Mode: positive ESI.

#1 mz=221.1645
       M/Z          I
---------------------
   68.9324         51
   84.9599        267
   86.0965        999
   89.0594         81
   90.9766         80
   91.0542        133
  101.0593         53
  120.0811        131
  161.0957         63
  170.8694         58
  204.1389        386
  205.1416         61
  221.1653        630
Likely formula C13H20N2O ([M+H]+, ion C13H21N2O+). Class: Benzene and substituted derivatives. It comes off at 1.6 min.
Peaks:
  86.0965 = C5H12N+
  91.0542 = C7H7+
  120.0811 = C8H10N+
  161.0957 = C11H13O+
  204.1389 = C13H18NO+
  221.1653 = precursor
Chance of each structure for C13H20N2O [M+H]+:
  23% N-(5-aminopentyl)-2-phenylacetamide, NCCCCCNC(=O)Cc1ccccc1 (in silico)
  77% none of these

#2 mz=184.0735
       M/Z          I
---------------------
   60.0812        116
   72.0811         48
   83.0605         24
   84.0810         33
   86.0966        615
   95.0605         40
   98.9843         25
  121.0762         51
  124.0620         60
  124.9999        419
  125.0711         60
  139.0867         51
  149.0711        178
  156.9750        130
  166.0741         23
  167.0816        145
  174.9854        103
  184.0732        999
The ion is C5H15NO4P+. It comes off at 0.3 min.
Peaks:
  60.0812 = C3H10N+
  72.0811 = C4H10N+
  84.0810 = C5H10N+
  86.0966 = C5H12N+
  98.9843 = H4O4P+
  124.9999 = C2H6O4P+
  184.0732 = precursor

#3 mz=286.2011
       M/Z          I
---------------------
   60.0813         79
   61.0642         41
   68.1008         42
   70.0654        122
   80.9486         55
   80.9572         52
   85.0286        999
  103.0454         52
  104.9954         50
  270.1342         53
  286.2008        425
The ion is C15H28NO4+. Class: Fatty Acyls. It comes off at 3.4 min.
Peaks:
  60.0813 = C3H10N+
  61.0642 = C3H9O+
  70.0654 = C4H8N+
  85.0286 = C4H5O2+
  286.2008 = precursor

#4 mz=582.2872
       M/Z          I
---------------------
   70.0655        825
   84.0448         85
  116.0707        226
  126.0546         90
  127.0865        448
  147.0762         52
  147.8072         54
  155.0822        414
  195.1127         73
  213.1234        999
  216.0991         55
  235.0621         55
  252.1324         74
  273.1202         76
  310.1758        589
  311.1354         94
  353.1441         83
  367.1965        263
Likely formula C25H39N7O9 ([M+H]+, ion C25H40N7O9+). It comes off at 0.5 min.
Peaks:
  70.0655 = C4H8N+
  84.0448 = C4H6NO+
  116.0707 = C5H10NO2+
  126.0546 = C6H8NO2+
  127.0865 = C6H11N2O+
  147.0762 = C5H11N2O3+
  155.0822 = C7H11N2O2+
  195.1127 = C10H15N2O2+
  213.1234 = C10H17N2O3+
  216.0991 = C9H10N7+
  235.0621 = C13H7N4O+
  273.1202 = C10H17N4O5+
  310.1758 = C15H24N3O4+
  311.1354 = C13H19N4O5+
Chance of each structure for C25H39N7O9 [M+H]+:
  21% NC(=O)CCC(NC(=O)C(N)CO)C(=O)NCC(=O)N1CCCC1C(=O)N1CCCC1C(=O)N1CCCC1C(=O)O (in silico)
  79% none of these

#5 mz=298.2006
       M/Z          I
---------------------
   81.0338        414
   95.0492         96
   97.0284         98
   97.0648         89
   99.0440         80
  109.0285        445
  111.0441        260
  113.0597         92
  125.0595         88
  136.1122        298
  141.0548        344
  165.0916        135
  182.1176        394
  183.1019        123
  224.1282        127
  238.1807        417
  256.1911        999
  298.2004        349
Best ion formula, uncertain: C16H28NO4+. It comes off at 4.8 min.
Peaks:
  81.0338 = C5H5O+
  95.0492 = C6H7O+
  97.0284 = C5H5O2+
  97.0648 = C6H9O+
  99.0440 = C5H7O2+
  109.0285 = C6H5O2+
  111.0441 = C6H7O2+
  113.0597 = C6H9O2+
  125.0595 = C7H9O2+
  136.1122 = C9H14N+
  141.0548 = C7H9O3+
  165.0916 = C10H13O2+
  182.1176 = C10H16NO2+
  183.1019 = C10H15O3+
  224.1282 = C12H18NO3+
  238.1807 = C14H24NO2+
  256.1911 = C14H26NO3+
  298.2004 = precursor

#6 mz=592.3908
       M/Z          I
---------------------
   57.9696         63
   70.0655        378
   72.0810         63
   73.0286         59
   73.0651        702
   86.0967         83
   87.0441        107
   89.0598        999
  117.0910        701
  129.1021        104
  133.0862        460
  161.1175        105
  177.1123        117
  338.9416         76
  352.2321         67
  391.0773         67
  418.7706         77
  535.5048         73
The ion is C26H58NO13+. It comes off at 3.5 min.
Peaks:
  73.0286 = C3H5O2+
  73.0651 = C4H9O+
  87.0441 = C4H7O2+
  89.0598 = C4H9O2+
  117.0910 = C6H13O2+
  133.0862 = C6H13O3+
  161.1175 = C8H17O3+
  177.1123 = C8H17O4+

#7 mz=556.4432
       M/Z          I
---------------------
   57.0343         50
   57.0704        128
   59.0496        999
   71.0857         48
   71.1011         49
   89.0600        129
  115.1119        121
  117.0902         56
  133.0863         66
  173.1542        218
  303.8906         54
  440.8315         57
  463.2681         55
Likely formula C28H58O9 ([M+NH4]+, ion C28H62NO9+). Class: Organooxygen compounds. It comes off at 6.7 min.
Peaks:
  57.0343 = C3H5O+
  57.0704 = C4H9+
  59.0496 = C3H7O+
  71.0857 = C5H11+
  89.0600 = C4H9O2+
  115.1119 = C7H15O+
  117.0902 = C6H13O2+
  133.0863 = C6H13O3+
  173.1542 = C10H21O2+
Chance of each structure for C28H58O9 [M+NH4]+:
  49% CCCCOCC(C)OCC(C)OCC(C)OCC(C)OCC(C)OCC(C)OCC(C)OCC(C)O
  8% CCCCOC(C)COC(C)COC(C)COC(C)COC(C)COC(C)COC(C)COC(C)CO
  43% none of these

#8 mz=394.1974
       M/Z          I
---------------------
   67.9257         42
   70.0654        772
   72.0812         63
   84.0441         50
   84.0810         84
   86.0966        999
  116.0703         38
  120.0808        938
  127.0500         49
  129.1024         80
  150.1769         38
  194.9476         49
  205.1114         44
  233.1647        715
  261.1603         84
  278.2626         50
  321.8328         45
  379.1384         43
Likely formula C19H27N3O6 ([M+H]+, ion C19H28N3O6+). It comes off at 2.2 min.
Peaks:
  70.0654 = C4H8N+
  72.0812 = C4H10N+
  84.0441 = C4H6NO+
  84.0810 = C5H10N+
  86.0966 = C5H12N+
  120.0808 = C8H10N+
  127.0500 = C5H7N2O2+
  129.1024 = C6H13N2O+
  233.1647 = C14H21N2O+
  261.1603 = C15H21N2O2+
Chance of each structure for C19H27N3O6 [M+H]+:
  51% Ile-Phe-Asp, CCC(C)C(N)C(=O)NC(Cc1ccccc1)C(=O)NC(CC(=O)O)C(=O)O
  9% Leu-Phe-Asp, CC(C)CC(N)C(=O)NC(Cc1ccccc1)C(=O)NC(CC(=O)O)C(=O)O
  40% none of these

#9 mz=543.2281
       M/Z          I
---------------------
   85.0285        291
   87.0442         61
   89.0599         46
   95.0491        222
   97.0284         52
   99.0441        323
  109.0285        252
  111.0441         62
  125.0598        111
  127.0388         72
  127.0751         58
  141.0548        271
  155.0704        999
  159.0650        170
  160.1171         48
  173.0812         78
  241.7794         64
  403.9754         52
Best ion formula, uncertain: C22H39O15+. This ion alone may not settle the call. It comes off at 5.1 min.
Peaks:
  85.0285 = C4H5O2+
  87.0442 = C4H7O2+
  89.0599 = C4H9O2+
  95.0491 = C6H7O+
  97.0284 = C5H5O2+
  99.0441 = C5H7O2+
  109.0285 = C6H5O2+
  111.0441 = C6H7O2+
  125.0598 = C7H9O2+
  127.0388 = C6H7O3+
  127.0751 = C7H11O2+
  141.0548 = C7H9O3+
  155.0704 = C8H11O3+
  159.0650 = C7H11O4+
  173.0812 = C8H13O4+

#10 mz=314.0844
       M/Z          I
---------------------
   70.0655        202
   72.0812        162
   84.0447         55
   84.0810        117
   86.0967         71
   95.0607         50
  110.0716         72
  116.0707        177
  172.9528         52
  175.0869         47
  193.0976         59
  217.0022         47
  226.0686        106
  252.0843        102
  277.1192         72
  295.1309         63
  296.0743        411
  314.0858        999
The ion is C11H17NNaO8+. This ion alone may not settle the call. It comes off at 0.3 min.
Peaks:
  70.0655 = C4H8N+
  72.0812 = C4H10N+
  84.0447 = C4H6NO+
  84.0810 = C5H10N+
  86.0967 = C5H12N+
  116.0707 = C5H10NO2+
  226.0686 = C8H13NNaO5+
  252.0843 = C10H15NNaO5+
  296.0743 = C11H15NNaO7+
  314.0858 = precursor

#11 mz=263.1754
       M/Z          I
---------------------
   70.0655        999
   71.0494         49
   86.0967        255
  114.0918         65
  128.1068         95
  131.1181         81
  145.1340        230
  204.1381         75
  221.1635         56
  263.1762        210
The ion is C15H23N2O2+. Class: Benzene and substituted derivatives. It comes off at 3.2 min.
Peaks:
  70.0655 = C4H8N+
  71.0494 = C4H7O+
  86.0967 = C5H12N+
  114.0918 = C6H12NO+
  128.1068 = C7H14NO+
  131.1181 = C6H15N2O+
  145.1340 = C7H17N2O+
  204.1381 = C13H18NO+
  263.1762 = precursor
Chance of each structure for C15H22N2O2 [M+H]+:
  18% CC(=O)NCCCCNC(=O)Cc1ccc(C)cc1 (in silico)
  17% N1-acetyl-N7-phenylacetyl cadaverine, CC(=O)NCCCCCNC(=O)Cc1ccccc1
  65% none of these

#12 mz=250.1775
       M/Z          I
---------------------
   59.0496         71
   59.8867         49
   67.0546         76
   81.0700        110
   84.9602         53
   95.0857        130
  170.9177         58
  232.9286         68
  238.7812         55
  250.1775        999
The ion is C13H25NNaO2+. This ion alone may not settle the call. It comes off at 4.7 min.
Peaks:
  59.0496 = C3H7O+
  67.0546 = C5H7+
  81.0700 = C6H9+
  95.0857 = C7H11+
  250.1775 = precursor

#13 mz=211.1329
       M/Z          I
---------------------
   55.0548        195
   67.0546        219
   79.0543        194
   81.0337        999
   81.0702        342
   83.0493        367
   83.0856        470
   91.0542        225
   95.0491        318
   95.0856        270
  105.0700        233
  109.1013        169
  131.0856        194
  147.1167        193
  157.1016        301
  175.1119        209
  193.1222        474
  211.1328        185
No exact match. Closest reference: Brassylic acid, O=C(O)CCCCCCCCCCCC(=O)O ([M+H-H2O]+ 227.1642), shifted by -16.0313 (-CH4). That gives C12H19O3+. The formula is firmer than the structure. It comes off at 4.7 min.
Peaks:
  67.0546 = C5H7+
  79.0543 = C6H7+
  81.0337 = C5H5O+
  81.0702 = C6H9+
  83.0493 = C5H7O+
  83.0856 = C6H11+
  91.0542 = C7H7+
  95.0491 = C6H7O+
  95.0856 = C7H11+
  105.0700 = C8H9+
  109.1013 = C8H13+
  131.0856 = C10H11+
  147.1167 = C11H15+
  157.1016 = C12H13+
  175.1119 = C12H15O+
  193.1222 = C12H17O2+
  211.1328 = precursor

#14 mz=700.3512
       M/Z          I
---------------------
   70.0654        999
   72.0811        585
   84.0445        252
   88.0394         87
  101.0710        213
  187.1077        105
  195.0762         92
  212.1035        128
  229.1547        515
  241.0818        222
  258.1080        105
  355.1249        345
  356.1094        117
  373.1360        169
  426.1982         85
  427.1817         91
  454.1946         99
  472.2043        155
Likely formula C30H49N7O12 ([M+H]+, ion C30H50N7O12+). It comes off at 2.8 min.
Peaks:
  70.0654 = C4H8N+
  72.0811 = C4H10N+
  84.0445 = C4H6NO+
  88.0394 = C3H6NO2+
  101.0710 = C4H9N2O+
  187.1077 = C8H15N2O3+
  195.0762 = C9H11N2O3+
  212.1035 = C9H14N3O3+
  229.1547 = C11H21N2O3+
  241.0818 = C10H13N2O5+
  258.1080 = C10H16N3O5+
  373.1360 = C14H21N4O8+
  454.1946 = C19H28N5O8+
  472.2043 = C19H30N5O9+

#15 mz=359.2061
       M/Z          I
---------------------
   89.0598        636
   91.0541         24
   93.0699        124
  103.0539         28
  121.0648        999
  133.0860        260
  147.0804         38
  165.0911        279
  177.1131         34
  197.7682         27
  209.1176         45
The ion is C18H31O7+. Class: Phenol ethers. It comes off at 3.9 min.
Peaks:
  89.0598 = C4H9O2+
  93.0699 = C7H9+
  121.0648 = C8H9O+
  133.0860 = C6H13O3+
  165.0911 = C10H13O2+
  209.1176 = C12H17O3+

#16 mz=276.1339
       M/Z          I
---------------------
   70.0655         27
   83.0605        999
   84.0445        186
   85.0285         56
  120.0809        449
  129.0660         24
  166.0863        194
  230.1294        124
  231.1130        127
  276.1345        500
The ion is C14H18N3O3+. Class: Carboxylic acids and derivatives. It comes off at 0.8 min.
Peaks:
  83.0605 = C4H7N2+
  84.0445 = C4H6NO+
  85.0285 = C4H5O2+
  120.0809 = C8H10N+
  166.0863 = C9H12NO2+
  230.1294 = C13H16N3O+
  231.1130 = C13H15N2O2+
  276.1345 = precursor

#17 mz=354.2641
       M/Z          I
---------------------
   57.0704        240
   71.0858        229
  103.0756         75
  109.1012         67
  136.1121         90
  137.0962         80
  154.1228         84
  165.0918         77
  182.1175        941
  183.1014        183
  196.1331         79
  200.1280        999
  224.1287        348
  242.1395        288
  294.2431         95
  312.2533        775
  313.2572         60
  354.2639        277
The ion is C20H36NO4+. It comes off at 6.4 min.
Peaks:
  57.0704 = C4H9+
  71.0858 = C5H11+
  103.0756 = C5H11O2+
  109.1012 = C8H13+
  136.1121 = C9H14N+
  137.0962 = C9H13O+
  154.1228 = C9H16NO+
  165.0918 = C10H13O2+
  182.1175 = C10H16NO2+
  183.1014 = C10H15O3+
  196.1331 = C11H18NO2+
  200.1280 = C10H18NO3+
  224.1287 = C12H18NO3+
  242.1395 = C12H20NO4+
  294.2431 = C18H32NO2+
  312.2533 = C18H34NO3+
  354.2639 = precursor

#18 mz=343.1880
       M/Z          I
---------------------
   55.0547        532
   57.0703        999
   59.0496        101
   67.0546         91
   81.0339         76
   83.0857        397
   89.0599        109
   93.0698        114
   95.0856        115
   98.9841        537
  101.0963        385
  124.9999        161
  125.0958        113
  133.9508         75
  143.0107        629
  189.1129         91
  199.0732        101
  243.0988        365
Likely formula C14H31O7P ([M+H]+, ion C14H32O7P+). Class: Organic phosphoric acids and derivatives. It comes off at 4.7 min.
Peaks:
  55.0547 = C4H7+
  57.0703 = C4H9+
  59.0496 = C3H7O+
  67.0546 = C5H7+
  81.0339 = C5H5O+
  83.0857 = C6H11+
  89.0599 = C4H9O2+
  93.0698 = C7H9+
  95.0856 = C7H11+
  98.9841 = H4O4P+
  101.0963 = C6H13O+
  124.9999 = C2H6O4P+
  125.0958 = C8H13O+
  143.0107 = C2H8O5P+
  189.1129 = C9H17O4+
  199.0732 = C6H16O5P+
  243.0988 = C8H20O6P+
Chance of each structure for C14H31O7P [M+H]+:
  30% bis(2-butoxyethyl) 2-hydroxyethyl phosphate, CCCCOCCOP(=O)(OCCO)OCCOCCCC
  11% CCCCOCCOCCOP(=O)(O)OCCOCCCC (in silico)
  59% none of these

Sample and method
Sample origin: Homo sapiens
MS platform: Q Exactive
Study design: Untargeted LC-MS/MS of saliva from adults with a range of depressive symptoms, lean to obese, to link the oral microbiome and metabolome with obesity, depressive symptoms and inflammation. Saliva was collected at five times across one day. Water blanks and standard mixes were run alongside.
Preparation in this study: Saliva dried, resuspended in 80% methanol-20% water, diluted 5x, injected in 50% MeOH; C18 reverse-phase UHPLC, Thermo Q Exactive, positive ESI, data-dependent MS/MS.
Time: 19:00 h
Extract: 80% methanol
Material: saliva
Study: SEED - Saliva Dataset
MassIVE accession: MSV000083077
